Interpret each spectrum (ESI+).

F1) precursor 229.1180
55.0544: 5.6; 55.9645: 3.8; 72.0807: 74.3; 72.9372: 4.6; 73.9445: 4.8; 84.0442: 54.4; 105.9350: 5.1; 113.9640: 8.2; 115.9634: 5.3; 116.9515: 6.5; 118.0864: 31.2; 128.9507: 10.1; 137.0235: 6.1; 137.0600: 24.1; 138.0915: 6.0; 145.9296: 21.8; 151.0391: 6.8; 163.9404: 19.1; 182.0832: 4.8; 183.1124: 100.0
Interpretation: Composition C10H17N2O4+; not identified further. Observed at 177 s.
Structure candidates, most likely first: H-glu-val-oh, CC(C)C(NC(=O)C(N)CCC(=O)O)C(=O)O as [M+H-H2O]+ 18%; Pyroglutamylvaline, CC(C)C(NC(=O)C1CCC(=O)N1)C(=O)O as [M+H]+ 15%; not listed 67%
Peaks: 55.0544: C4H7+ (C6H10N2O4 lost); 72.0807: C4H10N+ (C6H7NO4 lost); 84.0442: C4H6NO+ (C6H11NO3 lost); 118.0864: C5H12NO2+ (C5H5NO2 lost); 137.0235: C7H5O3+ (C3H12N2O lost); 137.0600: C8H9O2+ (C2H8N2O2 lost); 138.0915: C8H12NO+ (C2H5NO3 lost); 151.0391: C8H7O3+ (C2H10N2O lost); 183.1124: C9H15N2O2+ (CH2O2 lost)

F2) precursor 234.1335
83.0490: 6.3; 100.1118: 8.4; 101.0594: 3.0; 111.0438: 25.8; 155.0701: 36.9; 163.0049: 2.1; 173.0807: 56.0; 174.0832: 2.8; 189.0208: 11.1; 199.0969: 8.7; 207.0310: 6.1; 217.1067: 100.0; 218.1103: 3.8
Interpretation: Composition C10H20NO5+; not identified further. Observed at 178 s.
Peaks: 83.0490: C5H7O+ (C5H13NO4 lost); 111.0438: C6H7O2+ (C4H13NO3 lost); 155.0701: C8H11O3+ (C2H9NO2 lost); 173.0807: C8H13O4+ (C2H7NO lost); 199.0969: C10H15O4+ (H2O + NH3 lost); 217.1067: C10H17O5+ (NH3 lost)

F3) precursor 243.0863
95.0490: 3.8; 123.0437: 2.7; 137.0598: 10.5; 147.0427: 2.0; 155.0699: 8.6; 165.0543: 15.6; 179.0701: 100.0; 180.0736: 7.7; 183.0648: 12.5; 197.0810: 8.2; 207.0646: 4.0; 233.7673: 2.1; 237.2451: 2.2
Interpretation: Ion C11H15O6+, likely [M+H]+ of C11H14O6; structure open. Observed at 186 s.
Peaks: 137.0598: C8H9O2+ (C3H6O4 lost); 155.0699: C8H11O3+ (C3H4O3 lost); 165.0543: C9H9O3+ (C2H6O3 lost); 179.0701: C10H11O3+ (CH2O2 + H2O lost); 183.0648: C9H11O4+ (C2H4O2 lost); 197.0810: C10H13O4+ (CH2O2 lost); 207.0646: C11H11O4+ (2 H2O lost)

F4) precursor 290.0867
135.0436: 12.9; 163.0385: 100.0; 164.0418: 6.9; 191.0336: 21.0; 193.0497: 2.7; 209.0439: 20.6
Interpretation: Composition C11H16NO8+; not identified further. Observed at 187 s.
Peaks: 135.0436: C8H7O2+ (C3H9NO6 lost); 163.0385: C9H7O3+ (C2H9NO5 lost); 191.0336: C10H7O4+ (CH9NO4 lost); 209.0439: C10H9O5+ (CH7NO3 lost)

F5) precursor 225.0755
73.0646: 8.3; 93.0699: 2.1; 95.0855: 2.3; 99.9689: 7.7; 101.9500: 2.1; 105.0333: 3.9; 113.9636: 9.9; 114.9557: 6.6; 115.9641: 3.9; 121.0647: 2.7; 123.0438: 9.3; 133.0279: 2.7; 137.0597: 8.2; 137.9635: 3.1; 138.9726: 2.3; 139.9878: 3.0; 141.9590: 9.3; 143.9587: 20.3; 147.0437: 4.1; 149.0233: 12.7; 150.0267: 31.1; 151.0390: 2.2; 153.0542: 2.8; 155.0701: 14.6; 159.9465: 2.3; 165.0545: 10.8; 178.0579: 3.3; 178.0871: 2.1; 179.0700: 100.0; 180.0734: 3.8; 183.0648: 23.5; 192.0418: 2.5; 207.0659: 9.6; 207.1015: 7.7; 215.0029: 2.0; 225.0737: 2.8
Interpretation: Ion C11H13O5+, likely [M+H]+ of C11H12O5; structure open. Observed at 189 s.
Peaks: 73.0646: C4H9O+ (C7H4O4 lost); 123.0438: C7H7O2+ (C4H6O3 lost); 137.0597: C8H9O2+ (C3H4O3 lost); 147.0437: C9H7O2+ (C2H6O3 lost); 149.0233: C8H5O3+ (C3H8O2 lost); 155.0701: C8H11O3+ (C3H2O2 lost); 165.0545: C9H9O3+ (C2H4O2 lost); 179.0700: C10H11O3+ (CH2O2 lost); 183.0648: C9H11O4+ (C2H2O lost); 225.0737: C11H13O5+ precursor

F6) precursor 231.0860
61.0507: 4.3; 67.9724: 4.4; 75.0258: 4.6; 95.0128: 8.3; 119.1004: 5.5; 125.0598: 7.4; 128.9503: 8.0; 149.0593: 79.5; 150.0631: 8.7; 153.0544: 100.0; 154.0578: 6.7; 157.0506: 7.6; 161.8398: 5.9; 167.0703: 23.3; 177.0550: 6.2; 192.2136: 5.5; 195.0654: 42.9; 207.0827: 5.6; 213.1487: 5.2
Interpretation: Composition C10H15O6+; not identified further. Observed at 192 s.
Peaks: 95.0128: C5H3O2+ (C5H12O4 lost); 125.0598: C7H9O2+ (C3H6O4 lost); 149.0593: C9H9O2+ (CH6O4 lost); 153.0544: C8H9O3+ (C2H6O3 lost); 167.0703: C9H11O3+ (CH2O2 + H2O lost); 177.0550: C10H9O3+ (3 H2O lost); 195.0654: C10H11O4+ (2 H2O lost)

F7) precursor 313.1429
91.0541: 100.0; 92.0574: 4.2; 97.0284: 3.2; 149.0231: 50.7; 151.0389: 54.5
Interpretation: Composition C19H21O4+; not identified further. Observed at 195 s.
Peaks: 91.0541: C7H7+; 149.0231: C8H5O3+ (C11H16O lost); 151.0389: C8H7O3+ (C11H14O lost)

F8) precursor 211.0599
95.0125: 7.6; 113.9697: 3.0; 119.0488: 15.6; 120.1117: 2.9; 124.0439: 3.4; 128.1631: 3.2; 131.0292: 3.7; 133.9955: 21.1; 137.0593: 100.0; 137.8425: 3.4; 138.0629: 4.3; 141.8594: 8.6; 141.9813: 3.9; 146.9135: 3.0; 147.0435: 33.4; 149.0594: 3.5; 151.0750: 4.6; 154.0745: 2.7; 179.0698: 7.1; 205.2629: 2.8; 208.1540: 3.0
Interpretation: Composition C10H11O5+; not identified further. Observed at 202 s.
Peaks: 95.0125: C5H3O2+ (C5H8O3 lost); 119.0488: C8H7O+ (C2H4O4 lost); 137.0593: C8H9O2+ (C2H2O3 lost); 147.0435: C9H7O2+ (CH2O2 + H2O lost)

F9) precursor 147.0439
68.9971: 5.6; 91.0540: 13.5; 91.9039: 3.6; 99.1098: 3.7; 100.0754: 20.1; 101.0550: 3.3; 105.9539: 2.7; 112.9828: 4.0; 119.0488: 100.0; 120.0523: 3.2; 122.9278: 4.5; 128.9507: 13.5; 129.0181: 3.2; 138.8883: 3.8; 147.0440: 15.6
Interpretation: Composition C9H7O2+; not identified further. Possibly formed in the source. Observed at 202 s.
Peaks: 68.9971: C3HO2+ (C6H6 lost); 91.0540: C7H7+ (C2O2 lost); 119.0488: C8H7O+ (CO lost); 147.0440: C9H7O2+ precursor

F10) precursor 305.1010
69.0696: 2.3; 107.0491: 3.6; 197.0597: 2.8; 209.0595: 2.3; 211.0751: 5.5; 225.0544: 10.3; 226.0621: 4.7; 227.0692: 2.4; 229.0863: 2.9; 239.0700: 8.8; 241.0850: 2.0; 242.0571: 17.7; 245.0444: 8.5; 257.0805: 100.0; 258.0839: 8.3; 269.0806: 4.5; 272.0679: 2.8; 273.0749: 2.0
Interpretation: Ion C16H17O6+, likely [M+H]+ of C16H16O6; structure open. Observed at 203 s.
Peaks: 211.0751: C14H11O2+ (C2H6O4 lost); 225.0544: C14H9O3+ (C2H8O3 lost); 239.0700: C15H11O3+ (CH6O3 lost); 242.0571: C14H10O4+•; 245.0444: C13H9O5+ (C3H8O lost); 257.0805: C15H13O4+ (CH4O2 lost); 269.0806: C16H13O4+ (2 H2O lost)

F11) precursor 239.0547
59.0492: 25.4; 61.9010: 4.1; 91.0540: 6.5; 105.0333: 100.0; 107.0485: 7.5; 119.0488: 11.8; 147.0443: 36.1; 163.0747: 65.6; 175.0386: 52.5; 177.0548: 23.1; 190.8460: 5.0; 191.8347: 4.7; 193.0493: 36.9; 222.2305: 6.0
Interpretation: Ion C11H11O6+, likely [M+H]+ of C11H10O6; structure open. Observed at 203 s.
Structure candidates for C11H10O6 [M+H]+, most likely first: 2-benzoyl-2-hydroxybutanedioic acid, O=C(O)CC(O)(C(=O)O)C(=O)c1ccccc1 30%; 2-hydroxy-4-oxo-2-phenylpentanedioic acid, O=C(O)C(=O)CC(O)(C(=O)O)c1ccccc1 3%; not listed 67%
Peaks: 59.0492: C3H7O+ (C8H4O5 lost); 91.0540: C7H7+ (C4H4O6 lost); 105.0333: C7H5O+ (C4H6O5 lost); 107.0485: C7H7O+ (C4H4O5 lost); 119.0488: C8H7O+ (C3H4O5 lost); 147.0443: C9H7O2+ (C2H4O4 lost); 175.0386: C10H7O3+ (CH2O2 + H2O lost); 177.0548: C10H9O3+ (CH2O3 lost); 193.0493: C10H9O4+ (CH2O2 lost)

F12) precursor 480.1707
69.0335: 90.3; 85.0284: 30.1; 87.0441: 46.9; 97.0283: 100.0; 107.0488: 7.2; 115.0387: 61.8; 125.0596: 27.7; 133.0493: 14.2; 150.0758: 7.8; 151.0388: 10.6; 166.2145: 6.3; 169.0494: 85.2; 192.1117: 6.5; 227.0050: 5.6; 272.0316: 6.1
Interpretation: Ion C19H30NO13+, likely [M+NH4]+ of C19H26O13; structure open. Observed at 203 s.
Structure candidates for C19H26O13 [M+NH4]+, most likely first: COc1cc(C(=O)OC2OC(CO)C(O)C(O)C2OC2OCC(O)(CO)C2O)ccc1O 5%; COc1cc(C(=O)O)ccc1OC1OC(COC2OCC(O)(CO)C2O)C(O)C(O)C1O (in silico) 4%; COc1cc(C(=O)O)ccc1OC1OC(CO)C(O)C(O)C1OC1OCC(O)(CO)C1O (in silico) 3%; not listed 88%
Peaks: 69.0335: C4H5O+; 85.0284: C4H5O2+; 87.0441: C4H7O2+; 97.0283: C5H5O2+; 107.0488: C7H7O+; 115.0387: C5H7O3+; 125.0596: C7H9O2+; 133.0493: C5H9O4+; 150.0758: C5H12NO4+; 151.0388: C8H7O3+; 169.0494: C8H9O4+

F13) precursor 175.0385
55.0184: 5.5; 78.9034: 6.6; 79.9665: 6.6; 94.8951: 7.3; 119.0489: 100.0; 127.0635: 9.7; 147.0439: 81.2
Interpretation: Composition C10H7O3+; not identified further. Possibly formed in the source. Observed at 205 s.
Peaks: 55.0184: C3H3O+ (C7H4O2 lost); 119.0489: C8H7O+ (C2O2 lost); 147.0439: C9H7O2+ (CO lost)

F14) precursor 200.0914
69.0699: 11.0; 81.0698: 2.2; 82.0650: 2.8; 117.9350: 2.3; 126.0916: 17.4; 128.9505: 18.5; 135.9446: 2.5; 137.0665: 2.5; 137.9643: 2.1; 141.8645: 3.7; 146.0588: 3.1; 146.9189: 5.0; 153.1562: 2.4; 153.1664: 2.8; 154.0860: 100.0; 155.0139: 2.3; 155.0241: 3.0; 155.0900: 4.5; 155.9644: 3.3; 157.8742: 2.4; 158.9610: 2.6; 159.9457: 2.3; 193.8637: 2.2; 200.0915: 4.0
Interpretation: Composition C9H14NO4+; not identified further. Observed at 210 s.
Peaks: 69.0699: C5H9+ (C4H5NO4 lost); 126.0916: C7H12NO+ (C2H2O3 lost); 154.0860: C8H12NO2+ (CH2O2 lost); 200.0915: C9H14NO4+ precursor

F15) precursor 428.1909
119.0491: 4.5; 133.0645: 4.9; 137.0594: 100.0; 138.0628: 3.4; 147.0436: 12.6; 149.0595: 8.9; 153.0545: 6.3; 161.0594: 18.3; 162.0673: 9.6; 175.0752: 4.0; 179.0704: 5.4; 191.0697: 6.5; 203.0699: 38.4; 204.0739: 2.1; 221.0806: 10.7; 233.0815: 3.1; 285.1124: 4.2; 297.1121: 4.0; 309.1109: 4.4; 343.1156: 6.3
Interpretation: Ion C20H30NO9+, likely [M+NH4]+ of C20H26O9; structure open. Observed at 213 s.
Structure candidates for C20H26O9 [M+NH4]+, most likely first: COc1cc(C(O)C(CO)Oc2ccc(C(O)C(O)CO)cc2OC)ccc1O 49%; not listed 51%
Peaks: 119.0491: C8H7O+; 133.0645: C9H9O+; 137.0594: C8H9O2+; 147.0436: C9H7O2+; 149.0595: C9H9O2+; 153.0545: C8H9O3+; 161.0594: C10H9O2+; 175.0752: C11H11O2+; 179.0704: C10H11O3+; 191.0697: C11H11O3+; 203.0699: C12H11O3+; 221.0806: C12H13O4+; 285.1124: C17H17O4+ (C3H13NO5 lost); 309.1109: C19H17O4+ (CH13NO5 lost); 343.1156: C19H19O6+ (CH11NO3 lost)

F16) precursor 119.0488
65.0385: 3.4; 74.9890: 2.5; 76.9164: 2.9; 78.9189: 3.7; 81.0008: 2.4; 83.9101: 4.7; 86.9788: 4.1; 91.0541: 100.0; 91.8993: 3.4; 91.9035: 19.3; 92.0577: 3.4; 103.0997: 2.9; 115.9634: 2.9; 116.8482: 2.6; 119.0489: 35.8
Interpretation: Composition C8H7O+; not identified further. Possibly formed in the source. Observed at 214 s.
Peaks: 91.0541: C7H7+ (CO lost); 119.0489: C8H7O+ precursor

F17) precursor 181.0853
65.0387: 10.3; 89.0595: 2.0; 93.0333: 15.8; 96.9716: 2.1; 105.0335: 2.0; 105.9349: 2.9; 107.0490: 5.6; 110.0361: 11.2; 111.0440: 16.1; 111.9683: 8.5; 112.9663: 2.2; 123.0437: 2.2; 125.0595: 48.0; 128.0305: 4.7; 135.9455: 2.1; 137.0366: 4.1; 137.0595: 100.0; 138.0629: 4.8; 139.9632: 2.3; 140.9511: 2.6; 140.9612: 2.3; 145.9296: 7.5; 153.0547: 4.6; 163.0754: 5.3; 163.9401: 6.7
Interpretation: Composition C10H13O3+; not identified further. Observed at 219 s.
Peaks: 65.0387: C5H5+ (C5H8O3 lost); 93.0333: C6H5O+ (C4H8O2 lost); 107.0490: C7H7O+ (C3H6O2 lost); 110.0361: C6H6O2+•; 111.0440: C6H7O2+ (C4H6O lost); 125.0595: C7H9O2+ (C3H4O lost); 137.0595: C8H9O2+ (C2H4O lost); 153.0547: C8H9O3+ (C2H4 lost); 163.0754: C10H11O2+ (H2O lost)

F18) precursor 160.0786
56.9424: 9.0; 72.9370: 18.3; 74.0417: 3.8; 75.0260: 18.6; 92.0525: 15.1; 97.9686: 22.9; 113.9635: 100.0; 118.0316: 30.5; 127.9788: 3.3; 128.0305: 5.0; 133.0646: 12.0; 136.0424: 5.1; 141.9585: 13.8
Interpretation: Unassigned. Observed at 220 s.

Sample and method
Organisms in the study include: Aspergillaceae sp., Meruliaceae sp.
Acquired on: Q Exactive Plus
Study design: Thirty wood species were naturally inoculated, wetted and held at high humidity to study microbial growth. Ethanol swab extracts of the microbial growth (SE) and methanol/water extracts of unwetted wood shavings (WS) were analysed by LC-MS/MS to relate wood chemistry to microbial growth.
Sample metadata: extract: 50/50 methanol/water; material: unwetted wood shavings
Data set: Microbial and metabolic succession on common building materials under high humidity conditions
